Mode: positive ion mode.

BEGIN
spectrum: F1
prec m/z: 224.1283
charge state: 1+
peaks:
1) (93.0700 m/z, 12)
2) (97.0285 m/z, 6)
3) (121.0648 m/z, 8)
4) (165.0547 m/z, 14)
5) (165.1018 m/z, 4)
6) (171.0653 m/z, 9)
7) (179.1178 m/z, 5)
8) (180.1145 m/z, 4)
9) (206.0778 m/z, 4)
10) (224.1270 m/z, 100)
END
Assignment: Composition C12H18NO3+; not identified further. Confidence 0.98. Retention 0.9 min.
Peak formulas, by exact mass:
  224.1270: precursor
  180.1145: C11H16O2+•
  165.0547: C9H9O3+ (C3H9N lost)
  121.0648: C8H9O+
  97.0285: C5H5O2+
  93.0700: C7H9+

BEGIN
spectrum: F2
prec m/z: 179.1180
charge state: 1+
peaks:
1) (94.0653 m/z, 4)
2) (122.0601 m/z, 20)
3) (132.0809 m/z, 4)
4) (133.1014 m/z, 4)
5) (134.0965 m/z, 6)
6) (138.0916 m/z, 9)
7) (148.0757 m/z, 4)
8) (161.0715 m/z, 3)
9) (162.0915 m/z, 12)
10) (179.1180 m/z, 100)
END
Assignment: Composition C10H15N2O+; not identified further. Confidence 1.00. Retention 0.9 min.
Peak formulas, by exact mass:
  179.1180: precursor
  162.0915: C10H12NO+ (NH3 lost)
  148.0757: C9H10NO+ (CH5N lost)
  138.0916: C8H12NO+ (C2H3N lost)
  134.0965: C9H12N+ (CH3NO lost)
  132.0809: C9H10N+ (CH5NO lost)
  122.0601: C7H8NO+ (C3H7N lost)
  94.0653: C6H8N+ (C4H7NO lost)

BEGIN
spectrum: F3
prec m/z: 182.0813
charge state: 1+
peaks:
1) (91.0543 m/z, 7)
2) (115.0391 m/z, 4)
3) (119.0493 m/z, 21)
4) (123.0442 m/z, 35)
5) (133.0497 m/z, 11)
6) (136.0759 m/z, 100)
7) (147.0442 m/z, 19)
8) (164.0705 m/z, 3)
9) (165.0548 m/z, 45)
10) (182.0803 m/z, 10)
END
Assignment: Level 2: Tyrosine | C9H11NO3 | [M+H]+ | NC(Cc1ccc(O)cc1)C(=O)O. Class: Organic acids and derivatives / Carboxylic acids and derivatives. Retention 0.9 min.
Peak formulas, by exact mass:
  182.0803: precursor
  165.0548: C9H9O3+ (NH3 lost)
  147.0442: C9H7O2+ (H2O + NH3 lost)
  136.0759: C8H10NO+ (CH2O2 lost)
  123.0442: C7H7O2+ (C2H5NO lost)
  119.0493: C8H7O+ (CH5NO2 lost)
  91.0543: C7H7+ (C2H5NO3 lost)

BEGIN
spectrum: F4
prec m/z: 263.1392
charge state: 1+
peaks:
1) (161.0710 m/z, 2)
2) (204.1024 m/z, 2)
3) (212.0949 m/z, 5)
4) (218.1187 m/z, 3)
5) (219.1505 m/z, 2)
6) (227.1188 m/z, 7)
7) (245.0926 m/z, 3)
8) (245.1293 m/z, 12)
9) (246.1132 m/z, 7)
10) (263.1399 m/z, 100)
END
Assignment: Composition C14H19N2O3+; not identified further. Confidence 0.95. Retention 0.9 min.
Peak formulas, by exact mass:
  263.1399: precursor
  246.1132: C14H16NO3+ (NH3 lost)
  245.1293: C14H17N2O2+ (H2O lost)
  227.1188: C14H15N2O+ (2 H2O lost)
  218.1187: C13H16NO2+ (CH3NO lost)
  212.0949: C13H12N2O+•
  204.1024: C12H14NO2+ (C2H5NO lost)
  161.0710: C9H9N2O+

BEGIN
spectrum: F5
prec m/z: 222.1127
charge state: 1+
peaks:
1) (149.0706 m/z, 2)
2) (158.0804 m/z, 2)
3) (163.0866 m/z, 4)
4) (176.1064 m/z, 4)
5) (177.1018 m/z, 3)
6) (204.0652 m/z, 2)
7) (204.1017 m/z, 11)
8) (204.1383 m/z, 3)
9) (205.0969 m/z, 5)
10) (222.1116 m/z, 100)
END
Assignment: Composition C12H16NO3+; not identified further. Confidence 0.98. Retention 1.0 min.
Peak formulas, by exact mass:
  222.1116: precursor
  204.1017: C12H14NO2+ (H2O lost)
  176.1064: C11H14NO+ (CH2O2 lost)

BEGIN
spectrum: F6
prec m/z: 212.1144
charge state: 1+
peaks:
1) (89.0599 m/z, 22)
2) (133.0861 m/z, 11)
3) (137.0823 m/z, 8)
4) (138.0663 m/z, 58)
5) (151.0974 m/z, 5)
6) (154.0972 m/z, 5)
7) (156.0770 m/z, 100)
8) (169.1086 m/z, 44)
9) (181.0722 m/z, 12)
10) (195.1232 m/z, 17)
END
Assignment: Ion C8H14N5O2+, likely [M+H]+ of C8H13N5O2; structure open. Confidence 0.83. Retention 1.1 min.
Peak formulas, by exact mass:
  181.0722: C7H9N4O2+ (CH5N lost)
  169.1086: C7H13N4O+ (HNCO lost)
  156.0770: C6H10N3O2+ (C2H4N2 lost)
  154.0972: C7H12N3O+ (CH2N2O lost)
  151.0974: C7H11N4+ (CH3NO2 lost)
  138.0663: C6H8N3O+ (C2H6N2O lost)
  137.0823: C6H9N4+ (C2H5NO2 lost)

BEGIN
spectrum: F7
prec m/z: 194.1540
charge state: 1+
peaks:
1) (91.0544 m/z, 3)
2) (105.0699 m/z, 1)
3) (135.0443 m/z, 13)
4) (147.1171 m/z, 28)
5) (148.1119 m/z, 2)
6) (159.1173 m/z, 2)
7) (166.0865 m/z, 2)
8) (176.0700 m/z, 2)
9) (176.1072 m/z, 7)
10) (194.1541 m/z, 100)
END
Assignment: Composition C12H20NO+; not identified further. Confidence 0.98. Retention 1.9 min.
Peak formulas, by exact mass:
  194.1541: precursor
  159.1173: C12H15+ (H2O + NH3 lost)
  148.1119: C10H14N+ (C2H6O lost)
  147.1171: C11H15+ (CH5NO lost)
  105.0699: C8H9+ (C4H11NO lost)
  91.0544: C7H7+

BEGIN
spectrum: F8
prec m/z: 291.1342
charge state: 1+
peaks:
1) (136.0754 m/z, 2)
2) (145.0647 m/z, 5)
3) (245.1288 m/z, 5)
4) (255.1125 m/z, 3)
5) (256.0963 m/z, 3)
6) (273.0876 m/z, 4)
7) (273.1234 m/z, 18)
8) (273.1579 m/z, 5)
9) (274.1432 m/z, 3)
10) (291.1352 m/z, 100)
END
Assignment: Composition C15H19N2O4+; not identified further. Confidence 0.98. Retention 1.9 min.
Peak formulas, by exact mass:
  291.1352: precursor
  273.1234: C15H17N2O3+ (H2O lost)
  256.0963: C15H14NO3+ (H2O + NH3 lost)
  255.1125: C15H15N2O2+ (2 H2O lost)
  245.1288: C14H17N2O2+ (CH2O2 lost)
  145.0647: C10H9O+
  136.0754: C8H10NO+

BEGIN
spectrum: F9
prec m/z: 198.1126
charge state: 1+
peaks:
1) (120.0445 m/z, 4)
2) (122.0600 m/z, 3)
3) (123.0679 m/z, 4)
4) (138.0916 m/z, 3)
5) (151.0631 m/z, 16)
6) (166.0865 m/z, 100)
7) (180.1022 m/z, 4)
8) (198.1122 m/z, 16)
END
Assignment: Ion C10H16NO3+, likely [M+H]+ of C10H15NO3; structure open. Confidence 0.98. Retention 1.9 min.
Peak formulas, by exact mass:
  198.1122: precursor
  180.1022: C10H14NO2+ (H2O lost)
  166.0865: C9H12NO2+ (CH4O lost)
  151.0631: C8H9NO2+•

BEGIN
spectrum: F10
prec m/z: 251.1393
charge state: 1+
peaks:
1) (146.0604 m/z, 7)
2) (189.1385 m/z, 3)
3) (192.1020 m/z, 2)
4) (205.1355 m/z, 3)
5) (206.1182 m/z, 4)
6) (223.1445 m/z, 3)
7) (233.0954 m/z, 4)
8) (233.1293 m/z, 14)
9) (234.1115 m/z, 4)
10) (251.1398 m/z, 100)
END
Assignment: Composition C13H19N2O3+; not identified further. Confidence 0.99. Retention 2.1 min.
Peak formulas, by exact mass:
  251.1398: precursor
  233.1293: C13H17N2O2+ (H2O lost)
  223.1445: C12H19N2O2+ (CO lost)
  206.1182: C12H16NO2+ (CH3NO lost)
  192.1020: C11H14NO2+ (C2H5NO lost)
  189.1385: C12H17N2+ (CH2O3 lost)
  146.0604: C9H8NO+

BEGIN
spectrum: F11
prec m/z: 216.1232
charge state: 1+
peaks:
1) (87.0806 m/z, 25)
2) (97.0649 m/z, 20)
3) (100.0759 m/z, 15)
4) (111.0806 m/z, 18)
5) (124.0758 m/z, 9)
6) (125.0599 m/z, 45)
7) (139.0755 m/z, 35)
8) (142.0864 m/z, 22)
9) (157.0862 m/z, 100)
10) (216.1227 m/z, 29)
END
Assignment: Composition C10H18NO4+; not identified further. Confidence 1.00. Retention 2.6 min.
Peak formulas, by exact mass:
  216.1227: precursor
  157.0862: C8H13O3+ (C2H5NO lost)
  142.0864: C7H12NO2+ (C3H6O2 lost)
  139.0755: C8H11O2+ (C2H7NO2 lost)
  125.0599: C7H9O2+ (C3H9NO2 lost)
  124.0758: C7H10NO+ (C3H8O3 lost)
  111.0806: C7H11O+
  100.0759: C5H10NO+
  97.0649: C6H9O+
  87.0806: C5H11O+

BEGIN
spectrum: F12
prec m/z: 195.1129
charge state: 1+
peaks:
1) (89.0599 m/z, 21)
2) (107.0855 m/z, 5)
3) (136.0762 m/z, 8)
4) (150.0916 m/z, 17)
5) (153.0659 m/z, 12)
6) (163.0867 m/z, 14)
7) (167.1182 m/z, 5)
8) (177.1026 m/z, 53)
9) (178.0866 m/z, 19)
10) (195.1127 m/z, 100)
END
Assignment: Composition C10H15N2O2+; not identified further. Confidence 1.00. Retention 2.6 min.
Peak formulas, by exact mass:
  195.1127: precursor
  178.0866: C10H12NO2+ (NH3 lost)
  177.1026: C10H13N2O+ (H2O lost)
  167.1182: C9H15N2O+ (CO lost)
  163.0867: C9H11N2O+ (CH4O lost)
  153.0659: C7H9N2O2+ (C3H6 lost)
  150.0916: C9H12NO+ (CH3NO lost)
  136.0762: C8H10NO+ (C2H5NO lost)
  107.0855: C8H11+ (C2H4N2O2 lost)

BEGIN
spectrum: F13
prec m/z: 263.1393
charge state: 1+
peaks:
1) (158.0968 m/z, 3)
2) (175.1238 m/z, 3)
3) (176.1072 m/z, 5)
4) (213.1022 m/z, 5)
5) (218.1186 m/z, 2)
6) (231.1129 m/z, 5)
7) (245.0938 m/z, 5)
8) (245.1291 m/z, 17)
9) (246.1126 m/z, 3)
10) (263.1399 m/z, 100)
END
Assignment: Composition C14H19N2O3+; not identified further. Confidence 0.99. Retention 2.7 min.
Peak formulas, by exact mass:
  263.1399: precursor
  246.1126: C14H16NO3+ (NH3 lost)
  245.1291: C14H17N2O2+ (H2O lost)
  231.1129: C13H15N2O2+ (CH4O lost)
  218.1186: C13H16NO2+ (CH3NO lost)
  213.1022: C13H13N2O+ (CH6O2 lost)
  176.1072: C11H14NO+ (C3H5NO2 lost)
  175.1238: C11H15N2+ (C3H4O3 lost)
  158.0968: C11H12N+

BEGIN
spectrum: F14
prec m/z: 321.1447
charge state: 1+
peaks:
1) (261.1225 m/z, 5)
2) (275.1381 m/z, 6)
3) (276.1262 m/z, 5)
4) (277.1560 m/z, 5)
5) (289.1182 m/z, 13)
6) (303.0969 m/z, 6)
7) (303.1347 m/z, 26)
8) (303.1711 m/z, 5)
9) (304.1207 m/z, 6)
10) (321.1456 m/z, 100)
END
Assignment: Composition C16H21N2O5+; not identified further. Confidence 1.00. Retention 2.8 min.
Peak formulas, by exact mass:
  321.1456: precursor
  303.1347: C16H19N2O4+ (H2O lost)
  289.1182: C15H17N2O4+ (CH4O lost)
  277.1560: C15H21N2O3+ (CO2 lost)

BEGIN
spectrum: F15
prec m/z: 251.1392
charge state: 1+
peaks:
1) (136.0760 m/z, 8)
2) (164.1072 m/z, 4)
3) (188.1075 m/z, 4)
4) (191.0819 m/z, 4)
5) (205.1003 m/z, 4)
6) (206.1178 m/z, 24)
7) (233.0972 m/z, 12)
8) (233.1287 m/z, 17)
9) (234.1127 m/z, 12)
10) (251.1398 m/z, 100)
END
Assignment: Composition C13H19N2O3+; not identified further. Confidence 1.00. Retention 2.8 min.
Peak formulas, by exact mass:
  251.1398: precursor
  234.1127: C13H16NO3+ (NH3 lost)
  233.1287: C13H17N2O2+ (H2O lost)
  206.1178: C12H16NO2+ (CH3NO lost)
  191.0819: C10H11N2O2+ (C3H8O lost)
  188.1075: C12H14NO+ (CH5NO2 lost)
  164.1072: C10H14NO+ (C3H5NO2 lost)
  136.0760: C8H10NO+

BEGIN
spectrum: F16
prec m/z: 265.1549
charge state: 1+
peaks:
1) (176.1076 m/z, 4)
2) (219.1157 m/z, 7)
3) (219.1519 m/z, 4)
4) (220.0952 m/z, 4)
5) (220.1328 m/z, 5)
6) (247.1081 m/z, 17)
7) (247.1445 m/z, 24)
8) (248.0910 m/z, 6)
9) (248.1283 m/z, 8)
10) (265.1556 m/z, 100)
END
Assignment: Composition C14H21N2O3+; not identified further. Confidence 0.97. Retention 2.9 min.
Peak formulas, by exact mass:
  265.1556: precursor
  248.1283: C14H18NO3+ (NH3 lost)
  247.1445: C14H19N2O2+ (H2O lost)
  220.1328: C13H18NO2+ (CH3NO lost)
  176.1076: C11H14NO+ (C3H7NO2 lost)

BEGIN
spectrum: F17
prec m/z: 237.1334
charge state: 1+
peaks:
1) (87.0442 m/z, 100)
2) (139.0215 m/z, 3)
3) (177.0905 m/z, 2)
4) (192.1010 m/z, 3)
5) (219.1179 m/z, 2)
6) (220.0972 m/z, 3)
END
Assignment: Ion C10H21O6+, likely [M+H]+ of C10H20O6; structure open. Confidence 0.98. Retention 3.2 min.
Peak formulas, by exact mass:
  87.0442: C4H7O2+
Chance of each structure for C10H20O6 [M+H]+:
  2-[2-[2-(2-hydroxyethoxy)ethoxy]ethoxy]ethyl acetate, CC(=O)OCCOCCOCCOCCO (in silico), p=18%
  none of these, p=82%

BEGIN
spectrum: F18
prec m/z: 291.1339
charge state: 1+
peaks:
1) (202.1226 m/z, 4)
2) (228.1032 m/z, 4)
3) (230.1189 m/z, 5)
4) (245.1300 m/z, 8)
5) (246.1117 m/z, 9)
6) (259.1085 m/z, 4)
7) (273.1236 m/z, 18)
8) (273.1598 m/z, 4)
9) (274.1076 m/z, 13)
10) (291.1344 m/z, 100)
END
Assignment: Composition C15H19N2O4+; not identified further. Confidence 1.00. Retention 3.2 min.
Peak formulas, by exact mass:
  291.1344: precursor
  274.1076: C15H16NO4+ (NH3 lost)
  273.1236: C15H17N2O3+ (H2O lost)
  259.1085: C14H15N2O3+ (CH4O lost)
  202.1226: C13H16NO+ (C2H3NO3 lost)

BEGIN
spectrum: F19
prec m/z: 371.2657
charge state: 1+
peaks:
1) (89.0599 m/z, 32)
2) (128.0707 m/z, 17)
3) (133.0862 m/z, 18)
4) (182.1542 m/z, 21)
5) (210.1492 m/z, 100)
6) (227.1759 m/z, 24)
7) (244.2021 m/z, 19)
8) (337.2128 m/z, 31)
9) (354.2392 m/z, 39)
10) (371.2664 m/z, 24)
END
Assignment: Ion C18H35N4O4+, likely [M+H]+ of C18H34N4O4; structure open. Confidence 0.83. Retention 3.3 min.
Peak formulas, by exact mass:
  371.2664: precursor
  354.2392: C18H32N3O4+ (NH3 lost)
  244.2021: C12H26N3O2+
  227.1759: C12H23N2O2+
  210.1492: C12H20NO2+
  182.1542: C11H20NO+
  128.0707: C6H10NO2+
Chance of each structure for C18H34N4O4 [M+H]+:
  N'-[6-[(6-amino-6-oxohexanoyl)amino]hexyl]hexanediamide, NC(=O)CCCCC(=O)NCCCCCCNC(=O)CCCCC(N)=O, p=49%
  none of these, p=51%

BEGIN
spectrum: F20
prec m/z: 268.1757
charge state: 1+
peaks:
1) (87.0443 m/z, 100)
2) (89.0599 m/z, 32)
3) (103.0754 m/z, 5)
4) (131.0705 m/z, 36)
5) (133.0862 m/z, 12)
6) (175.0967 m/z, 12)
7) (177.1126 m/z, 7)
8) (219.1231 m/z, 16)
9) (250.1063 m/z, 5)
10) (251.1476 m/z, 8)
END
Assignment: Ion C11H26NO6+, likely [M+NH4]+ of C11H22O6; structure open. Confidence 0.98. Retention 3.4 min.
Peak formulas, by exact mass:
  219.1231: C10H19O5+ (CH7NO lost)
  177.1126: C8H17O4+ (C3H9NO2 lost)
  175.0967: C8H15O4+ (C3H11NO2 lost)
  133.0862: C6H13O3+
  131.0705: C6H11O3+
  103.0754: C5H11O2+
  89.0599: C4H9O2+
  87.0443: C4H7O2+
Chance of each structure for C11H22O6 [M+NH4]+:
  methyl 3-[2-[2-(2-methoxyethoxy)ethoxy]ethoxy]propanoate, COCCOCCOCCOCCC(=O)OC, p=12%
  none of these, p=88%

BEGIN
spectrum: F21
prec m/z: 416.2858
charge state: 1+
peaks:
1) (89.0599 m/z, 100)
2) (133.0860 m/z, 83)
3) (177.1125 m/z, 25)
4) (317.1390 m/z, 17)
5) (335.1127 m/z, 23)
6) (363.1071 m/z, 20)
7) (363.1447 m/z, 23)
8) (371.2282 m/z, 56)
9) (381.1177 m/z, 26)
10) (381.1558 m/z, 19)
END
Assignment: Ion C18H42NO9+, likely [M+NH4]+ of C18H38O9; structure open. Class: Organooxygen compounds. Confidence 0.94. Retention 3.5 min.
Peak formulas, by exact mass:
  371.2282: C16H35O9+ (C2H7N lost)
  177.1125: C8H17O4+
  133.0860: C6H13O3+
  89.0599: C4H9O2+

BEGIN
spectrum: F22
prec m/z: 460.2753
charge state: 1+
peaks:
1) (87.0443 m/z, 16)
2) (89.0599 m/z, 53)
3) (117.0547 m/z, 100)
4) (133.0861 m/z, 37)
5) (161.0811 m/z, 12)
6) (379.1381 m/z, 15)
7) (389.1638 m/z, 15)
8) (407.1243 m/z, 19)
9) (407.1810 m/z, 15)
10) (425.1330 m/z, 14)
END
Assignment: Ion C19H42NO11+, likely [M+NH4]+ of C19H38O11; structure open. Class: Carboxylic acids and derivatives. Confidence 0.94. Retention 4.5 min.
Peak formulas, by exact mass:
  161.0811: C7H13O4+
  133.0861: C6H13O3+
  117.0547: C5H9O3+
  89.0599: C4H9O2+
  87.0443: C4H7O2+
Chance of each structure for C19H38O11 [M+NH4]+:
  COC(=O)COCCOCCOCCOCCOCCOCCOCCOCCO, p=22%
  O=C(O)CCOCCOCCOCCOCCOCCOCCOCCOCCO, p=7%
  none of these, p=71%

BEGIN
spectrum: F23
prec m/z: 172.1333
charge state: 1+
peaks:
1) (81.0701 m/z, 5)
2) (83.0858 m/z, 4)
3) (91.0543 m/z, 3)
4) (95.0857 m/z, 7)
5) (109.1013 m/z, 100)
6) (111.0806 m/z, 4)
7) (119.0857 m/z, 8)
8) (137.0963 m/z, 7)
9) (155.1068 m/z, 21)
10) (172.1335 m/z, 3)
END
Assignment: Ion C9H18NO2+, likely [M+NH4]+ of C9H14O2; structure open. Confidence 0.83. Retention 5.7 min.
Peak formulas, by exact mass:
  172.1335: precursor
  155.1068: C9H15O2+ (NH3 lost)
  137.0963: C9H13O+ (H2O + NH3 lost)
  119.0857: C9H11+ (2 H2O + NH3 lost)
  109.1013: C8H13+ (CH5NO2 lost)
  95.0857: C7H11+ (C2H7NO2 lost)
  83.0858: C6H11+ (C3H7NO2 lost)
  81.0701: C6H9+ (C3H9NO2 lost)

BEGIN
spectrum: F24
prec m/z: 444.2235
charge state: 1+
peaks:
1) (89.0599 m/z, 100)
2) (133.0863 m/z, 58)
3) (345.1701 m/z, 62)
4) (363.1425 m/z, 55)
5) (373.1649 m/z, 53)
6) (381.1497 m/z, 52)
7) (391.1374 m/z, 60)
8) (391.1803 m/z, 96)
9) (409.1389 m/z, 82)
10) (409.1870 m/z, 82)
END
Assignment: Ion C21H34NO9+, likely [M+NH4]+ of C21H30O9; structure open. Confidence 0.93. Retention 5.8 min.
Peak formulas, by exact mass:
  409.1870: C21H29O8+ (H2O + NH3 lost)
  373.1649: C21H25O6+ (H9NO3 lost)
  345.1701: C20H25O5+ (CH9NO4 lost)
  133.0863: C6H13O3+
  89.0599: C4H9O2+

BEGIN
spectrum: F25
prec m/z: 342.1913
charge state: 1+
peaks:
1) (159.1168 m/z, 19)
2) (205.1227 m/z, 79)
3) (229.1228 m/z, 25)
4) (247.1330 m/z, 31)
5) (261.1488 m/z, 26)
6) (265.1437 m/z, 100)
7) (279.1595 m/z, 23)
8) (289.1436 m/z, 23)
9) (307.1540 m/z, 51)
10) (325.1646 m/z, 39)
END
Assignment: Ion C17H28NO6+, likely [M+NH4]+ of C17H24O6; structure open. Confidence 0.95. Retention 6.6 min.
Peak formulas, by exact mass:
  325.1646: C17H25O6+ (NH3 lost)
  307.1540: C17H23O5+ (H2O + NH3 lost)
  289.1436: C17H21O4+ (2 H2O + NH3 lost)
  279.1595: C16H23O4+ (CH5NO2 lost)
  265.1437: C15H21O4+ (C2H7NO2 lost)
  261.1488: C16H21O3+ (CH7NO3 lost)
  247.1330: C15H19O3+ (C2H9NO3 lost)
  229.1228: C15H17O2+
  205.1227: C13H17O2+
  159.1168: C12H15+

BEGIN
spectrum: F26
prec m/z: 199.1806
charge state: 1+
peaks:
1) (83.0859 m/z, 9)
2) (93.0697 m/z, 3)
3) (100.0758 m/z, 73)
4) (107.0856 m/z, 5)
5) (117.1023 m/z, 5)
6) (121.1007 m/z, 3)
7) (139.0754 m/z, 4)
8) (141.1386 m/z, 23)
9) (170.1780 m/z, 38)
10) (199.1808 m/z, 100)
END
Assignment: Ion C11H23N2O+, likely [M+H]+ of C11H22N2O; structure open. Confidence 0.92. Retention 7.4 min.
Peak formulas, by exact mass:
  199.1808: precursor
  141.1386: C8H17N2+ (C3H6O lost)
  121.1007: C9H13+ (C2H10N2O lost)
  117.1023: C5H13N2O+ (C6H10 lost)
  107.0856: C8H11+ (C3H12N2O lost)
  100.0758: C5H10NO+ (C6H13N lost)
  93.0697: C7H9+
  83.0859: C6H11+

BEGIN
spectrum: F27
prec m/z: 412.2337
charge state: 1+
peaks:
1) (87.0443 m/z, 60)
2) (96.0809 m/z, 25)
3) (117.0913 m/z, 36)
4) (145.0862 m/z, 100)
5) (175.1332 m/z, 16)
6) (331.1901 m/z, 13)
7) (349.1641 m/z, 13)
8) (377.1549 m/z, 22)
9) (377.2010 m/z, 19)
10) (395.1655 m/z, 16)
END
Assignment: Composition C21H34NO7+; not identified further. Confidence 0.98. Retention 7.6 min.
Peak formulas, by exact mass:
  349.1641: C19H25O6+ (C2H9NO lost)
  331.1901: C20H27O4+ (CH7NO3 lost)
  175.1332: C9H19O3+
  145.0862: C7H13O3+
  117.0913: C6H13O2+
  87.0443: C4H7O2+

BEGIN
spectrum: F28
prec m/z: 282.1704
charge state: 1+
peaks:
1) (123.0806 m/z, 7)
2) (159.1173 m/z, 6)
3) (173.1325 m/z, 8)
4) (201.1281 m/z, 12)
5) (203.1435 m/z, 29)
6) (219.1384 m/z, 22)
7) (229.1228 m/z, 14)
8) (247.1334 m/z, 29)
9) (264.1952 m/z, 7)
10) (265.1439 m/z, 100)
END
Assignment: Ion C15H24NO4+, likely [M+NH4]+ of C15H20O4; structure open. Confidence 0.99. Retention 7.7 min.
Peak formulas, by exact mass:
  265.1439: C15H21O4+ (NH3 lost)
  247.1334: C15H19O3+ (H2O + NH3 lost)
  229.1228: C15H17O2+ (2 H2O + NH3 lost)
  219.1384: C14H19O2+ (CH5NO2 lost)
  203.1435: C14H19O+ (CH5NO3 lost)
  201.1281: C14H17O+ (CH7NO3 lost)
  173.1325: C13H17+
  159.1173: C12H15+
  123.0806: C8H11O+

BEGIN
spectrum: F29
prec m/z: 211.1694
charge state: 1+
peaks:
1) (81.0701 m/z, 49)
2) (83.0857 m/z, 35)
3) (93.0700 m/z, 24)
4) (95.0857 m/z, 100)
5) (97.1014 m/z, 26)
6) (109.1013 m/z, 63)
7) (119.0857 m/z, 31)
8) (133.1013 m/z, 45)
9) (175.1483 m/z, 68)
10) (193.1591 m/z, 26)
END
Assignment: Composition C13H23O2+; not identified further. Confidence 1.00. Retention 8.0 min.
Peak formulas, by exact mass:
  193.1591: C13H21O+ (H2O lost)
  175.1483: C13H19+ (2 H2O lost)
  133.1013: C10H13+ (C3H10O2 lost)
  109.1013: C8H13+
  97.1014: C7H13+
  95.0857: C7H11+
  93.0700: C7H9+
  83.0857: C6H11+
  81.0701: C6H9+

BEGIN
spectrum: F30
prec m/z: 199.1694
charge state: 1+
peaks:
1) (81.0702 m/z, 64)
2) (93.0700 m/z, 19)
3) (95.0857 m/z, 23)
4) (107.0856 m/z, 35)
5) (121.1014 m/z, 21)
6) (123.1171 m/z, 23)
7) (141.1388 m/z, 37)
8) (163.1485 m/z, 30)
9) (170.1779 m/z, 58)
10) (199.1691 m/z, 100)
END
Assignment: Ion C12H23O2+, likely [M+H]+ of C12H22O2; structure open. Confidence 1.00. Retention 8.6 min.
Peak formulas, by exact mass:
  199.1691: precursor
  163.1485: C12H19+ (2 H2O lost)
  123.1171: C9H15+ (C3H8O2 lost)
  121.1014: C9H13+ (C3H10O2 lost)
  107.0856: C8H11+ (C4H12O2 lost)
  95.0857: C7H11+
  93.0700: C7H9+
  81.0702: C6H9+
Chance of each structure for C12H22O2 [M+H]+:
  Allyl nonanoate, C=CCOC(=O)CCCCCCCC, p=12%
  5-propan-2-ylnonane-2,8-dione, CC(=O)CCC(CCC(C)=O)C(C)C, p=3%
  none of these, p=85%

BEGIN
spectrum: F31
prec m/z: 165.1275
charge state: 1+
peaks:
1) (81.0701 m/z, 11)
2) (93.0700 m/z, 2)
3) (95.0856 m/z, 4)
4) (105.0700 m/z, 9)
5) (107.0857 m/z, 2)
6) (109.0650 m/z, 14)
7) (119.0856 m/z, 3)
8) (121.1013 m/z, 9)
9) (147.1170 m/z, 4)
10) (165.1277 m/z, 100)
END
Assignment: Composition C11H17O+; not identified further. Confidence 1.00. Retention 8.7 min.
Peak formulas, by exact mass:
  165.1277: precursor
  147.1170: C11H15+ (H2O lost)
  121.1013: C9H13+ (C2H4O lost)
  119.0856: C9H11+ (C2H6O lost)
  109.0650: C7H9O+ (C4H8 lost)
  107.0857: C8H11+ (C3H6O lost)
  105.0700: C8H9+ (C3H8O lost)
  95.0856: C7H11+ (C4H6O lost)
  93.0700: C7H9+ (C4H8O lost)
  81.0701: C6H9+ (C5H8O lost)

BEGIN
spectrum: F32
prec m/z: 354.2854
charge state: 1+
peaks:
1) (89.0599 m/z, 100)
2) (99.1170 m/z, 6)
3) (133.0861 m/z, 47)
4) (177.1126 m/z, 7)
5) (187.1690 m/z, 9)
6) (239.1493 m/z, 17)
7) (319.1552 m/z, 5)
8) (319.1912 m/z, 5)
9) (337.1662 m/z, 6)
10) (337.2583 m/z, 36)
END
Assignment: Ion C17H40NO6+, likely [M+NH4]+ of C17H36O6; structure open. Class: Organooxygen compounds. Confidence 0.99. Retention 8.7 min.
Peak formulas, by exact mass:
  337.2583: C17H37O6+ (NH3 lost)
  239.1493: C10H23O6+
  187.1690: C11H23O2+
  177.1126: C8H17O4+
  133.0861: C6H13O3+
  99.1170: C7H15+
  89.0599: C4H9O2+
Chance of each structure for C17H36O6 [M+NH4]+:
  CCC(C)CCCOCCOCCOCCOCCOCCO, p=19%
  CC(C)CCCCOCCOCCOCCOCCOCCO, p=12%
  2-[2-[2-[2-(2-heptoxyethoxy)ethoxy]ethoxy]ethoxy]ethanol, CCCCCCCOCCOCCOCCOCCOCCO, p=9%
  CCCC(C)CCOCCOCCOCCOCCOCCO, p=3%
  none of these, p=57%

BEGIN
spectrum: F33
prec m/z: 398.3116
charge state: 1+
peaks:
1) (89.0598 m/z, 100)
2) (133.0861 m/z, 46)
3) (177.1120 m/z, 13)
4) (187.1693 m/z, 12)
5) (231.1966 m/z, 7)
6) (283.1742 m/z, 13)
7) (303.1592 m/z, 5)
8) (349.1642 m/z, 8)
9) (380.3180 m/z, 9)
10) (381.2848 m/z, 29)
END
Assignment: Ion C19H44NO7+, likely [M+NH4]+ of C19H40O7; structure open. Class: Organooxygen compounds. Confidence 0.95. Retention 8.8 min.
Peak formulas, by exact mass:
  381.2848: C19H41O7+ (NH3 lost)
  187.1693: C11H23O2+
  177.1120: C8H17O4+
  133.0861: C6H13O3+
  89.0598: C4H9O2+
Chance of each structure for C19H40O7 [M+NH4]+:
  CCCCCCCOCCOCCOCCOCCOCCOCCO, p=35%
  none of these, p=65%

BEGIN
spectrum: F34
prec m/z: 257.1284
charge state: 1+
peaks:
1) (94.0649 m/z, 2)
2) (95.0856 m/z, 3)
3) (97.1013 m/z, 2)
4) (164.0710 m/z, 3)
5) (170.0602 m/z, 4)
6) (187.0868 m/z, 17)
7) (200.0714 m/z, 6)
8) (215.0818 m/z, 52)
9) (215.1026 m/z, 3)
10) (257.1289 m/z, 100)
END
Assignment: Formula C15H16N2O2, ion [M+H]+. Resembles IPPD-Q (CC(C)NC1=CC(=O)C(Nc2ccccc2)=CC1=O) but not peak for peak; possibly an isomer. Retention 8.8 min.
Peak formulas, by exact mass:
  257.1289: precursor
  215.0818: C12H11N2O2+ (C3H6 lost)
  200.0714: C12H10NO2+ (C3H7N lost)
  187.0868: C11H11N2O+ (C4H6O lost)
  170.0602: C11H8NO+ (C4H9NO lost)
  164.0710: C9H10NO2+ (C6H7N lost)
  94.0649: C6H8N+

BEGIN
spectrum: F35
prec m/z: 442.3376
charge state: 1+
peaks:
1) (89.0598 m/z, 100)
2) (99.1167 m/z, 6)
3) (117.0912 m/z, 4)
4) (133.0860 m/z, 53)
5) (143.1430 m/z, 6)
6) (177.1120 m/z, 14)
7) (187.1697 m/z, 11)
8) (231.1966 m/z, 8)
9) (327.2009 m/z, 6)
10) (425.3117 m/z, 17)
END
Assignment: Ion C21H48NO8+, likely [M+NH4]+ of C21H44O8; structure open. Class: Organooxygen compounds. Confidence 0.99. Retention 8.8 min.
Peak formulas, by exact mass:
  425.3117: C21H45O8+ (NH3 lost)
  327.2009: C14H31O8+
  231.1966: C13H27O3+
  187.1697: C11H23O2+
  177.1120: C8H17O4+
  143.1430: C9H19O+
  133.0860: C6H13O3+
  99.1167: C7H15+
  89.0598: C4H9O2+
Chance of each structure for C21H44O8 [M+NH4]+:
  CCCCCCCOCCOCCOCCOCCOCCOCCOCCO, p=48%
  CCC(C)CCCOCCOCCOCCOCCOCCOCCOCCO, p=6%
  none of these, p=46%

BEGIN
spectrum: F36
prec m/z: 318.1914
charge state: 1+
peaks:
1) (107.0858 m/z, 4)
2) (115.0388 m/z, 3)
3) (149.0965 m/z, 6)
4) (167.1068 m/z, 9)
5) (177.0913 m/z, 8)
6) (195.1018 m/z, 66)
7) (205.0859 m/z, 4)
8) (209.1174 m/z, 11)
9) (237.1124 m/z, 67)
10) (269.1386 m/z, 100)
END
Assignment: Ion C15H28NO6+, likely [M+NH4]+ of C15H24O6; structure open. Confidence 0.99. Retention 9.0 min.
Peak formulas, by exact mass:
  269.1386: C14H21O5+ (CH7NO lost)
  237.1124: C13H17O4+ (C2H11NO2 lost)
  209.1174: C12H17O3+
  205.0859: C12H13O3+
  167.1068: C10H15O2+
  149.0965: C10H13O+

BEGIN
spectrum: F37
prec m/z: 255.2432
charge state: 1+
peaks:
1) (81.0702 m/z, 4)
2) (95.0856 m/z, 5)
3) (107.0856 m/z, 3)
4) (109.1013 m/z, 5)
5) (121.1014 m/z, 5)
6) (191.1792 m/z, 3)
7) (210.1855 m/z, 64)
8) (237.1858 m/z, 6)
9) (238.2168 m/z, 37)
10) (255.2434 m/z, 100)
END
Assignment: Ion C15H31N2O+; neutral C15H30N2O, RDBE 2; structure open. Retention 9.2 min.
Peak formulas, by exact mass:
  255.2434: precursor
  238.2168: C15H28NO+ (NH3 lost)
  210.1855: C13H24NO+ (C2H7N lost)
  191.1792: C14H23+ (CH8N2O lost)
  121.1014: C9H13+
  109.1013: C8H13+
  107.0856: C8H11+
  95.0856: C7H11+
  81.0702: C6H9+

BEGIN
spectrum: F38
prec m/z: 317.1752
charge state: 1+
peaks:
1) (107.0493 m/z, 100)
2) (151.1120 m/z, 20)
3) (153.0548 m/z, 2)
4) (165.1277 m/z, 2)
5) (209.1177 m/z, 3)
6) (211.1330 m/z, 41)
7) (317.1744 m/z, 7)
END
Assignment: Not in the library, but it fragments like 1-(2,6-dimethoxyphenyl)-3-(4-hydroxyphenyl)propan-1-one (COc1cccc(OC)c1C(=O)CCc1ccc(O)cc1) offset by +30.0470 = +C2H6. (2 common, 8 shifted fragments) That gives C19H24O4 ([M+H]+). Treat the relationship as a lead only. Retention 9.3 min.
Peak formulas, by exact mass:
  317.1744: precursor
  211.1330: C12H19O3+
  165.1277: C11H17O+
  151.1120: C10H15O+
  107.0493: C7H7O+

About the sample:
Source given for the study: Ocean Environmental Samples
MS platform: Q Exactive
Sample metadata: method: Q Exactive
Title: 220420 EcoHABMBARI0421 EnvMetabOrbi
Tags: Ocean
